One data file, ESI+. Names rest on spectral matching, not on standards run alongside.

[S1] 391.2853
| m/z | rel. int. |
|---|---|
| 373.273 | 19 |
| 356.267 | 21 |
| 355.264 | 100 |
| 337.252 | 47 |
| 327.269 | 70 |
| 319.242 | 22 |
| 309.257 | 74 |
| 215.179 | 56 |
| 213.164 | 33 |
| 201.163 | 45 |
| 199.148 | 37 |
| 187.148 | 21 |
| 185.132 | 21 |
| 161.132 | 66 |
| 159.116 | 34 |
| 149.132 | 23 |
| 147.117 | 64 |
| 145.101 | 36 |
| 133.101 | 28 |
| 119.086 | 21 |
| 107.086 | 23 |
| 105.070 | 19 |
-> [M+H]+ of 12-Ketolithocholic acid (C24H38O4); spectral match. CC(CCC(=O)O)C1CCC2C3CCC4CC(O)CCC4(C)C3CC(=O)C12C. Retention time: 454 s.
Fragment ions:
  373.273 = C24H37O3+ (loss of H2O)
  355.264 = C24H35O2+ (loss of 2 H2O)
  337.252 = C24H33O+ (loss of 3 H2O)
  327.269 = C23H35O+ (loss of CH2O2 + H2O)
  319.242 = C24H31+ (loss of H8O4)
  309.257 = C23H33+ (loss of CH6O4)
  215.179 = C16H23+ (loss of C8H16O4)
  213.164 = C16H21+ (loss of C8H18O4)
  201.163 = C15H21+ (loss of C9H18O4)
  199.148 = C15H19+ (loss of C9H20O4)
  187.148 = C14H19+
  185.132 = C14H17+
  161.132 = C12H17+
  159.116 = C12H15+
  149.132 = C11H17+
  147.117 = C11H15+
  145.101 = C11H13+
  133.101 = C10H13+
  119.086 = C9H11+
  107.086 = C8H11+
  105.070 = C8H9+

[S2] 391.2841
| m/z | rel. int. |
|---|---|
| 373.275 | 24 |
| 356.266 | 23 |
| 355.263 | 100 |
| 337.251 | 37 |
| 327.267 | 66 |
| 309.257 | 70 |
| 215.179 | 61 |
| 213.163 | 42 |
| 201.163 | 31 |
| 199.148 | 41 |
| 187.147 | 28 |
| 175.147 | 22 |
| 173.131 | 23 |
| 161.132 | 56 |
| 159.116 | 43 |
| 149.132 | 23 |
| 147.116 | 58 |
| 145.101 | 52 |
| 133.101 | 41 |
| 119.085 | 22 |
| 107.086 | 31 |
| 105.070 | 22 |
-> Neutral formula C24H38O4 ([M+H]+); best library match 12-Ketolithocholic acid, SMILES CC(CCC(=O)O)C1CCC2C3CCC4CC(O)CCC4(C)C3CC(=O)C12C. A positional isomer or stereoisomer could give the same spectrum. Retention time: 455 s.
Fragment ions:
  373.275 = C24H37O3+ (loss of H2O)
  355.263 = C24H35O2+ (loss of 2 H2O)
  337.251 = C24H33O+ (loss of 3 H2O)
  327.267 = C23H35O+ (loss of CH2O2 + H2O)
  309.257 = C23H33+ (loss of CH6O4)
  215.179 = C16H23+ (loss of C8H16O4)
  213.163 = C16H21+ (loss of C8H18O4)
  201.163 = C15H21+ (loss of C9H18O4)
  199.148 = C15H19+ (loss of C9H20O4)
  187.147 = C14H19+
  175.147 = C13H19+
  173.131 = C13H17+
  161.132 = C12H17+
  159.116 = C12H15+
  149.132 = C11H17+
  147.116 = C11H15+
  145.101 = C11H13+
  133.101 = C10H13+
  119.085 = C9H11+
  107.086 = C8H11+
  105.070 = C8H9+

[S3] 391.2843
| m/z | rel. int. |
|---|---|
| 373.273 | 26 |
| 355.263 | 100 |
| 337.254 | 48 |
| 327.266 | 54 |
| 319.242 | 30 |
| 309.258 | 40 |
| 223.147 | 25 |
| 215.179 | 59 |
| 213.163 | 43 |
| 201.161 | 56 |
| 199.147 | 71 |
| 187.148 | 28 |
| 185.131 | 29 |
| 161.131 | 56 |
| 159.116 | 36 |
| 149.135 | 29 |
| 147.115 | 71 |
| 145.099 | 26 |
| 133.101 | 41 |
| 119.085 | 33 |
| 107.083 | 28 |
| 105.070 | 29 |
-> C24H38O4, [M+H]+: 12-Ketolithocholic acid or an isomer (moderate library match). C1CC2C(CC(=O)C3(C)C(C(C)CCC(=O)O)CCC23)C2(C)CCC(O)CC12. Retention time: 458 s.
Fragment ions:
  373.273 = C24H37O3+ (loss of H2O)
  355.263 = C24H35O2+ (loss of 2 H2O)
  327.266 = C23H35O+ (loss of CH2O2 + H2O)
  319.242 = C24H31+ (loss of H8O4)
  309.258 = C23H33+ (loss of CH6O4)
  215.179 = C16H23+ (loss of C8H16O4)
  213.163 = C16H21+ (loss of C8H18O4)
  199.147 = C15H19+ (loss of C9H20O4)
  187.148 = C14H19+
  185.131 = C14H17+
  161.131 = C12H17+
  159.116 = C12H15+
  147.115 = C11H15+
  145.099 = C11H13+
  133.101 = C10H13+
  119.085 = C9H11+
  105.070 = C8H9+

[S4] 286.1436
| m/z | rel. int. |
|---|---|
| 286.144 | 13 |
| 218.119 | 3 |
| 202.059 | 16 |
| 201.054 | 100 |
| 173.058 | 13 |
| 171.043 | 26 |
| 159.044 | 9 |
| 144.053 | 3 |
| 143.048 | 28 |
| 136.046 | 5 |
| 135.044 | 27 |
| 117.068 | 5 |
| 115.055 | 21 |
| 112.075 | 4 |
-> Formula C17H19NO3, ion [M+H]+. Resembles Piperine (O=C(C=CC=Cc1ccc2c(c1)OCO2)N1CCCCC1) but not peak for peak; possibly an isomer. Retention time: 459 s.
Fragment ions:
  286.144 = precursor
  201.054 = C12H9O3+ (loss of C5H11N)
  173.058 = C11H9O2+ (loss of C6H11NO)
  171.043 = C11H7O2+ (loss of C6H13NO)
  159.044 = C10H7O2+ (loss of C7H13NO)
  143.048 = C10H7O+ (loss of C7H13NO2)
  135.044 = C8H7O2+ (loss of C9H13NO)
  117.068 = C9H9+ (loss of C8H11NO3)
  115.055 = C9H7+ (loss of C8H13NO3)
  112.075 = C6H10NO+ (loss of C11H10O2)

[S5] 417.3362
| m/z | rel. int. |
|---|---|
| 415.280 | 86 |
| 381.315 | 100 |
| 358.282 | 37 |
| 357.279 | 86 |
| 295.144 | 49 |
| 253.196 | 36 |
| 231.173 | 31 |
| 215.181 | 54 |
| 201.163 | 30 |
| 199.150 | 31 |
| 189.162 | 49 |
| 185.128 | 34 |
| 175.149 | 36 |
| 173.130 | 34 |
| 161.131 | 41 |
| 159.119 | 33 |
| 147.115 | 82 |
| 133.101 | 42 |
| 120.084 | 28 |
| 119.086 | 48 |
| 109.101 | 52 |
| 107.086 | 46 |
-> Ion formula C27H45O3+; adduct and structure open. Confidence 1.00. Retention time: 464 s.
Structure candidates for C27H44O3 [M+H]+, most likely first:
  Calcitriol, C=C1C(=CC=C2CCCC3(C)C2CCC3C(C)CCCC(C)(C)O)CC(O)CC1O: 25%
  not listed: 75%
Fragment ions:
  381.315 = C27H41O+ (loss of 2 H2O)
  357.279 = C24H37O2+ (loss of C3H8O)
  231.173 = C16H23O+ (loss of C11H22O2)
  201.163 = C15H21+
  189.162 = C14H21+
  161.131 = C12H17+
  133.101 = C10H13+
  109.101 = C8H13+
  107.086 = C8H11+

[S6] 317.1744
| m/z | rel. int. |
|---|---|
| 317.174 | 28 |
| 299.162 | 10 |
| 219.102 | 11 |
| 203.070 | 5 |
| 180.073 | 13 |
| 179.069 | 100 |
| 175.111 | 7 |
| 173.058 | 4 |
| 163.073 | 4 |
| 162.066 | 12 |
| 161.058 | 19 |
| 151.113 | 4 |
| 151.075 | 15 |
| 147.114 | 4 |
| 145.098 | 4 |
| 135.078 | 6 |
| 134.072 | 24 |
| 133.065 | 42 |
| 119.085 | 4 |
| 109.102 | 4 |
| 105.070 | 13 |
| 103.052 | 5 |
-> Ion C19H25O4+, likely [M+H]+ of C19H24O4; structure open. Confidence 0.71. Retention time: 465 s.
Fragment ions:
  317.174 = precursor
  299.162 = C19H23O3+ (loss of H2O)
  219.102 = C13H15O3+ (loss of C6H10O)
  203.070 = C12H11O3+ (loss of C7H14O)
  179.069 = C10H11O3+ (loss of C9H14O)
  175.111 = C12H15O+ (loss of C7H10O3)
  173.058 = C11H9O2+ (loss of C8H16O2)
  163.073 = C10H11O2+ (loss of C9H14O2)
  161.058 = C10H9O2+ (loss of C9H16O2)
  151.075 = C9H11O2+ (loss of C10H14O2)
  133.065 = C9H9O+ (loss of C10H16O3)
  119.085 = C9H11+ (loss of C10H14O4)
  105.070 = C8H9+

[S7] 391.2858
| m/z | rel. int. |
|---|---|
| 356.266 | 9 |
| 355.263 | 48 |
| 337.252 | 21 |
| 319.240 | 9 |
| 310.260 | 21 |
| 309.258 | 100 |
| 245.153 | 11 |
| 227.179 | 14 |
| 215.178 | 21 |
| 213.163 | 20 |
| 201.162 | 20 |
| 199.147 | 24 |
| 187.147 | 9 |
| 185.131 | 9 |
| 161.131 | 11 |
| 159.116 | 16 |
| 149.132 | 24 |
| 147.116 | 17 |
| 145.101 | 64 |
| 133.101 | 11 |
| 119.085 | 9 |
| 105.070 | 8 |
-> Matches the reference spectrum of 12-Ketolithocholic acid. Formula C24H38O4, ion [M+H]+, structure CC(CCC(=O)O)C1CCC2C3CCC4CC(O)CCC4(C)C3CC(=O)C12C. Stereochemistry is not determined. Retention time: 473 s.
Fragment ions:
  355.263 = C24H35O2+ (loss of 2 H2O)
  337.252 = C24H33O+ (loss of 3 H2O)
  319.240 = C24H31+ (loss of H8O4)
  309.258 = C23H33+ (loss of CH6O4)
  245.153 = C16H21O2+ (loss of C8H18O2)
  227.179 = C17H23+ (loss of C7H16O4)
  215.178 = C16H23+ (loss of C8H16O4)
  213.163 = C16H21+ (loss of C8H18O4)
  201.162 = C15H21+ (loss of C9H18O4)
  199.147 = C15H19+ (loss of C9H20O4)
  187.147 = C14H19+
  185.131 = C14H17+
  161.131 = C12H17+
  159.116 = C12H15+
  149.132 = C11H17+
  147.116 = C11H15+
  145.101 = C11H13+
  133.101 = C10H13+
  119.085 = C9H11+
  105.070 = C8H9+

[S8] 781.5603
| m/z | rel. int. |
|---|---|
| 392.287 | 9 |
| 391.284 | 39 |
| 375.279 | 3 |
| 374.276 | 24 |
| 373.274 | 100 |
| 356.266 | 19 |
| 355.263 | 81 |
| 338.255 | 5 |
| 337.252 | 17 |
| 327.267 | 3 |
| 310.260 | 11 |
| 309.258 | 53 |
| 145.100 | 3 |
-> Ion formula C48H77O8+; adduct and structure open. Confidence 1.00. Retention time: 474 s.
Fragment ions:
  391.284 = C24H39O4+
  373.274 = C24H37O3+
  355.263 = C24H35O2+
  337.252 = C24H33O+
  309.258 = C23H33+

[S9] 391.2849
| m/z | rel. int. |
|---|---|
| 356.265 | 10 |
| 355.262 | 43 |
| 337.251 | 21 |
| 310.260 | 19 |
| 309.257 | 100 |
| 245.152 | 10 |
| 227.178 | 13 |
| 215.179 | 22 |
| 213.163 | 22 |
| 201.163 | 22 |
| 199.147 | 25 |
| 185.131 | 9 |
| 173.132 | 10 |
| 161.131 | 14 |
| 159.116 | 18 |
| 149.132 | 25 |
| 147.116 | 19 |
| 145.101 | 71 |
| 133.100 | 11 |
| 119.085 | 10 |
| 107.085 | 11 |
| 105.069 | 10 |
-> Level 2: 12-Ketolithocholic acid | C24H38O4 | [M+H]+ | CC(CCC(=O)O)C1CCC2C3CCC4CC(O)CCC4(C)C3CC(=O)C12C Isomers are not excluded. Retention time: 474 s.
Fragment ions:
  355.262 = C24H35O2+ (loss of 2 H2O)
  337.251 = C24H33O+ (loss of 3 H2O)
  309.257 = C23H33+ (loss of CH6O4)
  245.152 = C16H21O2+ (loss of C8H18O2)
  227.178 = C17H23+ (loss of C7H16O4)
  215.179 = C16H23+ (loss of C8H16O4)
  213.163 = C16H21+ (loss of C8H18O4)
  201.163 = C15H21+ (loss of C9H18O4)
  199.147 = C15H19+ (loss of C9H20O4)
  185.131 = C14H17+
  173.132 = C13H17+
  161.131 = C12H17+
  159.116 = C12H15+
  149.132 = C11H17+
  147.116 = C11H15+
  145.101 = C11H13+
  133.100 = C10H13+
  119.085 = C9H11+
  107.085 = C8H11+
  105.069 = C8H9+

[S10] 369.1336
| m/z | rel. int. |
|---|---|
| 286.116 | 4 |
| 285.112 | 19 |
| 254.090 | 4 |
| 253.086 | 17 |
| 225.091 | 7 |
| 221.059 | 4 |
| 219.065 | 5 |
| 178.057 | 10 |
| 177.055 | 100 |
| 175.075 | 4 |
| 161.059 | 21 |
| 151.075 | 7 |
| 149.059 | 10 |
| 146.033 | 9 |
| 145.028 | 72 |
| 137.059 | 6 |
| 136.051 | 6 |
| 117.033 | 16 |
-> Putatively curcumin (C21H20O6, [M+H]+): COc1cc(C=CC(=O)CC(=O)C=Cc2ccc(O)c(OC)c2)ccc1O The isomer COc1cc(C=CC(=O)C=C(O)C=Cc2ccc(O)c(OC)c2)ccc1O fits about as well. Retention time: 478 s.
Fragment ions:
  285.112 = C17H17O4+ (loss of C4H4O2)
  253.086 = C16H13O3+ (loss of C5H8O3)
  225.091 = C15H13O2+ (loss of C6H8O4)
  221.059 = C15H9O2+ (loss of C6H12O4)
  219.065 = C12H11O4+ (loss of C9H10O2)
  177.055 = C10H9O3+ (loss of C11H12O3)
  175.075 = C11H11O2+ (loss of C10H10O4)
  161.059 = C10H9O2+
  151.075 = C9H11O2+
  149.059 = C9H9O2+
  145.028 = C9H5O2+
  137.059 = C8H9O2+
  117.033 = C8H5O+

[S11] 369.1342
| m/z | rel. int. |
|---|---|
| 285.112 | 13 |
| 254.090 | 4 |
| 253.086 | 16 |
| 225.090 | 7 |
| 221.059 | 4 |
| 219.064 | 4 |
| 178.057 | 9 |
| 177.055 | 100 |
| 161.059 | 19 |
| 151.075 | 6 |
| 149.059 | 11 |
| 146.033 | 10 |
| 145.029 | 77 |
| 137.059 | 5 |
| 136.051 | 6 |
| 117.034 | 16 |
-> [M+H]+ of curcumin (C21H20O6); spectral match. COc1cc(C=CC(=O)CC(=O)C=Cc2ccc(O)c(OC)c2)ccc1O. Retention time: 479 s.
Fragment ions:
  285.112 = C17H17O4+ (loss of C4H4O2)
  253.086 = C16H13O3+ (loss of C5H8O3)
  225.090 = C15H13O2+ (loss of C6H8O4)
  221.059 = C15H9O2+ (loss of C6H12O4)
  219.064 = C12H11O4+ from *C(=O)CC(=O)C=Cc1ccc(O)c(OC)c1
  177.055 = C10H9O3+ feruloyl acylium
  161.059 = C10H9O2+
  151.075 = C9H11O2+ from *C=Cc1ccc(O)c(OC)c1
  149.059 = C9H9O2+ from *C=Cc1ccc(O)c(OC)c1
  145.029 = C9H5O2+
  137.059 = C8H9O2+
  117.034 = C8H5O+

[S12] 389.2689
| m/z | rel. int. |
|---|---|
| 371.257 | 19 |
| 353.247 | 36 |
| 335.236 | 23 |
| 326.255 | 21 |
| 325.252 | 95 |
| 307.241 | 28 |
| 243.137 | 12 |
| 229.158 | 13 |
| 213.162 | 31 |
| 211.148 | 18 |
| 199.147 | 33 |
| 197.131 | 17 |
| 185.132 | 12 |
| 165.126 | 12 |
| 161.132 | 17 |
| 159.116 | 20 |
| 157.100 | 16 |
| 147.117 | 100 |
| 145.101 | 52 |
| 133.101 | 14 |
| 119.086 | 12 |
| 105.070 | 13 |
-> Ion formula C24H37O4+; adduct and structure open. Confidence 1.00. Retention time: 483 s.
Fragment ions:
  371.257 = C24H35O3+ (loss of H2O)
  353.247 = C24H33O2+ (loss of 2 H2O)
  335.236 = C24H31O+ (loss of 3 H2O)
  325.252 = C23H33O+ (loss of CH2O2 + H2O)
  307.241 = C23H31+ (loss of CH6O4)
  243.137 = C16H19O2+ (loss of C8H18O2)
  229.158 = C16H21O+ (loss of C8H16O3)
  213.162 = C16H21+ (loss of C8H16O4)
  211.148 = C16H19+ (loss of C8H18O4)
  199.147 = C15H19+ (loss of C9H18O4)
  197.131 = C15H17+ (loss of C9H20O4)
  185.132 = C14H17+
  165.126 = C11H17O+
  161.132 = C12H17+
  159.116 = C12H15+
  157.100 = C12H13+
  147.117 = C11H15+
  145.101 = C11H13+
  133.101 = C10H13+
  119.086 = C9H11+
  105.070 = C8H9+

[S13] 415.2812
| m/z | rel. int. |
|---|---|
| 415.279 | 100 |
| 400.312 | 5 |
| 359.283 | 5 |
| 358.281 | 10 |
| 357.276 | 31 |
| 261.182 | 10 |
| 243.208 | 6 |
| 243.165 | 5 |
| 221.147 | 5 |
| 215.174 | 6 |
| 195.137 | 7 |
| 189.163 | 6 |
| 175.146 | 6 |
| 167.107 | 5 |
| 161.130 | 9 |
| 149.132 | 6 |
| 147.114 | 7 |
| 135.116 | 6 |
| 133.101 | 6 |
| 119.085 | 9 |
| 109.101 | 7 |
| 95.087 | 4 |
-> Ion formula C24H40NaO4+; adduct and structure open. Confidence 1.00. Retention time: 504 s.
Fragment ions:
  415.279 = precursor
  195.137 = C12H19O2+
  189.163 = C14H21+
  149.132 = C11H17+
  135.116 = C10H15+
  133.101 = C10H13+
  119.085 = C9H11+
  109.101 = C8H13+

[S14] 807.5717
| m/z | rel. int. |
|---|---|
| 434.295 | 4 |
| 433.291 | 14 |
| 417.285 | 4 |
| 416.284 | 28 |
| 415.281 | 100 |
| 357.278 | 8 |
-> Ion formula C48H80NaO8+; adduct and structure open. Confidence 1.00. Retention time: 505 s.
Fragment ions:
  357.278 = C24H37O2+

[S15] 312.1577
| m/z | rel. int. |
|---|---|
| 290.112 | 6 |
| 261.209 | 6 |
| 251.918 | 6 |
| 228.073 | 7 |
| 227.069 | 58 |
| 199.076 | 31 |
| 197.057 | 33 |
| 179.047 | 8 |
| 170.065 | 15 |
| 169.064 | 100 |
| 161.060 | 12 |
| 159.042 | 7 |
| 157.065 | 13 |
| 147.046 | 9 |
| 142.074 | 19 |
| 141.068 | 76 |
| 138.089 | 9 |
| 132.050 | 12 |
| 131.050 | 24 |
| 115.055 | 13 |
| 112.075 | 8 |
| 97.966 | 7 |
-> Ion formula C19H22NO3+; adduct and structure open. Confidence 1.00. Retention time: 513 s.
Fragment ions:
  227.069 = C14H11O3+ (loss of C5H11N)
  179.047 = C13H7O+ (loss of C6H15NO2)
  169.064 = C12H9O+ (loss of C7H13NO2)
  161.060 = C10H9O2+ (loss of C9H13NO)
  159.042 = C10H7O2+ (loss of C9H15NO)
  157.065 = C11H9O+ (loss of C8H13NO2)
  141.068 = C11H9+ (loss of C8H13NO3)
  115.055 = C9H7+ (loss of C10H15NO3)
  112.075 = C6H10NO+

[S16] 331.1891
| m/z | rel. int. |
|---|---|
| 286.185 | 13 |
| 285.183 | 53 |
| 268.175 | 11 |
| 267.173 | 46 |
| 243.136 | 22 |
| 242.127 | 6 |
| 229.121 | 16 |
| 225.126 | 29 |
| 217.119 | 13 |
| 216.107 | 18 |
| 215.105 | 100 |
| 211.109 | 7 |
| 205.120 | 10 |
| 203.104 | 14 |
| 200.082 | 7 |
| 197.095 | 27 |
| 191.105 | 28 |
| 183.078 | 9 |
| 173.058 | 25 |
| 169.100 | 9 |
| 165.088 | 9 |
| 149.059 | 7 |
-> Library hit: carnosol; C20H26O4; [M+H]+; CC(C)c1cc2c(c(O)c1O)C13CCCC(C)(C)C1CC2OC3=O. Retention time: 520 s.
Fragment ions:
  285.183 = C19H25O2+ (loss of CH2O2)
  267.173 = C19H23O+ (loss of CH2O2 + H2O)
  243.136 = C16H19O2+ (loss of C4H8O2)
  229.121 = C15H17O2+ (loss of C5H10O2)
  225.126 = C16H17O+ (loss of C4H10O3)
  215.105 = C14H15O2+ (loss of C6H12O2)
  205.120 = C13H17O2+ (loss of C7H10O2)
  203.104 = C13H15O2+ (loss of C7H12O2)
  197.095 = C14H13O+ (loss of C6H14O3)
  191.105 = C12H15O2+ (loss of C8H12O2)
  173.058 = C11H9O2+ (loss of C9H18O2)
  169.100 = C13H13+ (loss of C7H14O4)
  149.059 = C9H9O2+ (loss of C11H18O2)

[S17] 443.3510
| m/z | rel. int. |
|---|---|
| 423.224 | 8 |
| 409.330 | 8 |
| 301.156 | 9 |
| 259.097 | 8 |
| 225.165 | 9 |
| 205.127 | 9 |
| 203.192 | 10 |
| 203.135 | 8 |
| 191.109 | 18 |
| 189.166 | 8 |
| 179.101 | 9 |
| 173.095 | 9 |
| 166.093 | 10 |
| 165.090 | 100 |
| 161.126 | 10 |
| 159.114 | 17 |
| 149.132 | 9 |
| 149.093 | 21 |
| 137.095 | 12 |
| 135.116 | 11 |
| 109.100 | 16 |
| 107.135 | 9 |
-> Ion formula C29H47O3+; adduct and structure open. Confidence 0.95. Retention time: 532 s.
Fragment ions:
  173.095 = C12H13O+
  165.090 = C10H13O2+
  149.132 = C11H17+
  137.095 = C9H13O+
  135.116 = C10H15+
  109.100 = C8H13+

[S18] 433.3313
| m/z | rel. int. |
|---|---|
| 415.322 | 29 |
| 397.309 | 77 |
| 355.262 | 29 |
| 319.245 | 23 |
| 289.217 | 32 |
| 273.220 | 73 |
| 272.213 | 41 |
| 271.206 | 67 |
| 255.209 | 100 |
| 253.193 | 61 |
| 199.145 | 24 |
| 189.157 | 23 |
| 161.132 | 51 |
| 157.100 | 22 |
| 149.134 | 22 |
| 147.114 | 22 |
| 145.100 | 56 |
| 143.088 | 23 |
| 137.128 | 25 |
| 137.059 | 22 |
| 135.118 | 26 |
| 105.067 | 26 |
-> Ion formula C27H45O4+; adduct and structure open. Confidence 1.00. Retention time: 573 s.
Structure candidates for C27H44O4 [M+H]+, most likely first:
  Gitogenin, CC1CCC2(OC1)OC1CC3C4CCC5CC(O)C(O)CC5(C)C4CCC3(C)C1C2C: 15%
  CC1CCC(C(C)C2CCC3C4CCC5CC(O)CCC5(C)C4CC(O)C23C)OC1=O: 3%
  not listed: 82%
Fragment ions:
  415.322 = C27H43O3+ (loss of H2O)
  397.309 = C27H41O2+ (loss of 2 H2O)
  355.262 = C24H35O2+ (loss of C3H10O2)
  289.217 = C19H29O2+ (loss of C8H16O2)
  273.220 = C19H29O+ (loss of C8H16O3)
  271.206 = C19H27O+ (loss of C8H18O3)
  255.209 = C19H27+ (loss of C8H18O4)
  161.132 = C12H17+
  157.100 = C12H13+
  145.100 = C11H13+
  137.059 = C8H9O2+

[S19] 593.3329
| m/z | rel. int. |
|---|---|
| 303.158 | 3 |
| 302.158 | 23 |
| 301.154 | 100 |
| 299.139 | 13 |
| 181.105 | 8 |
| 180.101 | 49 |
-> Ion formula C33H45N4O6+; adduct and structure open. Class: Tetrapyrroles and derivatives. Confidence 1.00. Retention time: 577 s.
Fragment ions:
  301.154 = C17H21N2O3+
  299.139 = C17H19N2O3+
  180.101 = C10H14NO2+

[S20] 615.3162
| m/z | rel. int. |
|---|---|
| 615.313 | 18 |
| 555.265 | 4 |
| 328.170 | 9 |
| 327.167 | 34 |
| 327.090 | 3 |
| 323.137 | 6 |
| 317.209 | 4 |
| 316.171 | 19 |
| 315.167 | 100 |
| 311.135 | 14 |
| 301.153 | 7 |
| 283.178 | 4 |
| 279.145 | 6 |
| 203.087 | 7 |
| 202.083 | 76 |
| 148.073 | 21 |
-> Ion C33H44N4NaO6+, likely [M+Na]+ of C33H44N4O6; structure open. Confidence 0.95. Retention time: 578 s.
Structure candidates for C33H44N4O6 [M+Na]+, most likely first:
  C=CC1=C(C)C(Cc2[nH]c(CC3=C(CCC(=O)O)C(C)C(=CC4NC(=O)C(C)C4CC)N3)c(CCC(=O)O)c2C)NC1=O: 14%
  not listed: 86%
Fragment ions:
  615.313 = precursor
  202.083 = C10H13NNaO2+
  148.073 = C7H11NNaO+

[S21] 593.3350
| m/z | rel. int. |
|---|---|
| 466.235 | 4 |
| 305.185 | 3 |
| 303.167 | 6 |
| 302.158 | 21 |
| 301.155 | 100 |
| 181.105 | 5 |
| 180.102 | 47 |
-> Ion C33H45N4O6+, likely [M+H]+ of C33H44N4O6; structure open. Confidence 0.99. Retention time: 586 s.
Structure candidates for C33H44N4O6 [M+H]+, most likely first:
  Urobilinogen, CCC1=C(C)C(Cc2[nH]c(Cc3[nH]c(CC4NC(=O)C(C)=C4CC)c(C)c3CCC(=O)O)c(CCC(=O)O)c2C)NC1=O: 45%
  not listed: 55%
Fragment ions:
  180.102 = C10H14NO2+

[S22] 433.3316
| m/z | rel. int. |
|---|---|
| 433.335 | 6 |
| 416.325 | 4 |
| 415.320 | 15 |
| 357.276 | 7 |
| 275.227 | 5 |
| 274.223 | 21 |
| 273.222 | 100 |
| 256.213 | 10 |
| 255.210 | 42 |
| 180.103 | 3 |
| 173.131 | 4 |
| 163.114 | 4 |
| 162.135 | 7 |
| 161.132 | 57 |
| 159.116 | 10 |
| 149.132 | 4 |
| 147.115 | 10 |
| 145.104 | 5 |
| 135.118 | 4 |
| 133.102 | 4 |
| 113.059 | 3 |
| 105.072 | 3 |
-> Ion formula C27H45O4+; adduct and structure open. Confidence 1.00. Retention time: 590 s.
Fragment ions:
  415.320 = C27H43O3+ (loss of H2O)
  357.276 = C24H37O2+ (loss of C3H8O2)
  273.222 = C19H29O+ (loss of C8H16O3)
  255.210 = C19H27+ (loss of C8H18O4)
  173.131 = C13H17+
  161.132 = C12H17+
  159.116 = C12H15+
  147.115 = C11H15+

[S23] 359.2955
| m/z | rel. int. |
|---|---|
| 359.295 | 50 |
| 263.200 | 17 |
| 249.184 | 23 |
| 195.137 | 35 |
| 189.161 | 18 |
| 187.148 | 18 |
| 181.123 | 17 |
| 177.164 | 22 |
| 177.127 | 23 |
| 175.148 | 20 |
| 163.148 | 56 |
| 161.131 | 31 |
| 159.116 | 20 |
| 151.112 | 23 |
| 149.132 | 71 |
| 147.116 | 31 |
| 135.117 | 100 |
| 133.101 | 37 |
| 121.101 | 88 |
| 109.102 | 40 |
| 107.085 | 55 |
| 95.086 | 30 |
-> Putatively Lithocholic acid (C24H40O3, [M+H-H2O]+): CC(CCC(=O)O)C1CCC2C3CCC4CC(O)CCC4(C)C3CCC12C. Retention time: 591 s.
Fragment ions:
  359.295 = precursor
  263.200 = C17H27O2+ (loss of C7H12)
  249.184 = C16H25O2+ (loss of C8H14)
  195.137 = C12H19O2+ (loss of C12H20)
  187.148 = C14H19+ (loss of C10H20O2)
  177.164 = C13H21+ (loss of C11H18O2)
  177.127 = C12H17O+ (loss of C12H22O)
  175.148 = C13H19+ (loss of C11H20O2)
  163.148 = C12H19+ (loss of C12H20O2)
  161.131 = C12H17+ (loss of C12H22O2)
  159.116 = C12H15+
  151.112 = C10H15O+
  149.132 = C11H17+
  147.116 = C11H15+
  135.117 = C10H15+
  133.101 = C10H13+
  121.101 = C9H13+
  109.102 = C8H13+
  107.085 = C8H11+
  95.086 = C7H11+

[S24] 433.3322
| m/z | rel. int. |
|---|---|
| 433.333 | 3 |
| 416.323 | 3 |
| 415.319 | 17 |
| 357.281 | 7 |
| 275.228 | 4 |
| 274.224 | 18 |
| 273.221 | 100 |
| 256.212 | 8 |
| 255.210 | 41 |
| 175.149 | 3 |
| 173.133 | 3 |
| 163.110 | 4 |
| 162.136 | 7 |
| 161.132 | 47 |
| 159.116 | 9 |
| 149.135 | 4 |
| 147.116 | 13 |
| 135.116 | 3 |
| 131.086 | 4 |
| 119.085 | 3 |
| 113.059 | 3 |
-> Ion formula C27H45O4+; adduct and structure open. Confidence 1.00. Retention time: 591 s.
Fragment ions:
  433.333 = precursor
  415.319 = C27H43O3+ (loss of H2O)
  273.221 = C19H29O+ (loss of C8H16O3)
  255.210 = C19H27+ (loss of C8H18O4)
  163.110 = C11H15O+
  161.132 = C12H17+
  159.116 = C12H15+
  147.116 = C11H15+
  131.086 = C10H11+

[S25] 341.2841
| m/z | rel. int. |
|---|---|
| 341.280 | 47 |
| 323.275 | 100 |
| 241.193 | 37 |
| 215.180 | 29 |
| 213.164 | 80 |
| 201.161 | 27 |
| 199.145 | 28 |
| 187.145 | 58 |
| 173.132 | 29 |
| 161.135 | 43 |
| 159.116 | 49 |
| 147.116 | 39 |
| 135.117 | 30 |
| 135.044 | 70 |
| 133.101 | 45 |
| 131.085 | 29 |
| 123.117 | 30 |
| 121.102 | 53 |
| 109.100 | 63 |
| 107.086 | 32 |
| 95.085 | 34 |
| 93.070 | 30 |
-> Ion formula C24H37O+; adduct and structure open. Confidence 0.91. Retention time: 592 s.
Fragment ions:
  341.280 = precursor
  323.275 = C24H35+ (loss of H2O)
  241.193 = C18H25+ (loss of C6H12O)
  215.180 = C16H23+ (loss of C8H14O)
  213.164 = C16H21+ (loss of C8H16O)
  173.132 = C13H17+ (loss of C11H20O)
  159.116 = C12H15+ (loss of C12H22O)
  147.116 = C11H15+ (loss of C13H22O)
  135.117 = C10H15+
  133.101 = C10H13+
  131.085 = C10H11+
  123.117 = C9H15+
  121.102 = C9H13+
  109.100 = C8H13+
  107.086 = C8H11+
  95.085 = C7H11+
  93.070 = C7H9+

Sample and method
Listed for the study as a whole: Homo sapiens, Rattus norvegicus
Acquired on: maXis
Preparation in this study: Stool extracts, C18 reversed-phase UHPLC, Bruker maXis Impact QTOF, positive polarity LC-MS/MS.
This injection: material: stool; method: C18 RP-UHPLC, positive mode, Bruker maXis Impact
Project: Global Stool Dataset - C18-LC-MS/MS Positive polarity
Keywords: Stool
